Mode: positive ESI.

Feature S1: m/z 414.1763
MAJOR (> 50 %): m/z 397.1489 [C19H25O9+ (NH3 lost)], 379.1396 [C19H23O8+ (H2O + NH3 lost)], 365.1234 [C18H21O8+ (CH7NO lost)], 351.1450 [C18H23O7+ (CH5NO2 lost)], 347.1132 [C18H19O7+ (CH9NO2 lost)], 319.1183 [C17H19O6+ (C2H9NO3 lost)], 301.1077 [C17H17O5+ (C2H11NO4 lost)], 273.1129 [C16H17O4+ (C3H11NO5 lost)], 259.0972
MODERATE (10–50 %): m/z 337.1292 [C17H21O7+ (C2H7NO2 lost)]
Identity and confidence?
The ion is C19H28NO9+. Confidence 1.00. tR 5.5 min.

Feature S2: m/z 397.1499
MAJOR (> 50 %): m/z 397.1496 [C19H25O9+ (precursor)], 365.1257, 347.1138 [C18H19O7+ (CH6O2 lost)], 319.1188 [C17H19O6+ (C2H6O3 lost)], 301.1077 [C17H17O5+ (C2H8O4 lost)], 287.0923 [C16H15O5+ (C3H10O4 lost)], 273.1130 [C16H17O4+ (C3H8O5 lost)], 259.0971 [C15H15O4+ (C4H10O5 lost)], 245.1171 [C15H17O3+ (C4H8O6 lost)], 231.1018 [C14H15O3+ (C5H10O6 lost)]
Identity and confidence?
C19H25O9+; most likely C19H24O9 as [M+H]+. No structure assigned. Confidence 0.96. tR 5.5 min.

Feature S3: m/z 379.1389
MAJOR (> 50 %): m/z 379.1385 [C19H23O8+ (precursor)]
MODERATE (10–50 %): m/z 361.1679, 347.1593, 347.1190, 319.1207, 301.1446 [C18H21O4+ (CH2O4 lost)], 301.1080 [C17H17O5+ (C2H6O3 lost)], 273.1133 [C16H17O4+ (C3H6O4 lost)], 227.1069 [C15H15O2+ (C4H8O6 lost)], 213.0916 [C14H13O2+ (C5H10O6 lost)]
Annotation?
The ion is C19H23O8+. Confidence 1.00. tR 5.5 min.

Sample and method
Source given for the study: environmental samples
Acquired on: Q Exactive
Study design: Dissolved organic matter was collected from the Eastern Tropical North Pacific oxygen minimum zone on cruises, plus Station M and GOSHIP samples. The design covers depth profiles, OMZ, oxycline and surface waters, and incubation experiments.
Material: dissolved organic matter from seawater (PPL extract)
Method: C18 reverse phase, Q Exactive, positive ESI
Setting: Station M
Extract: solid phase extraction (PPL), methanol
Title: Lab ETNP 2017 and 2018
Keywords: DOM, marine metabolomes
MassIVE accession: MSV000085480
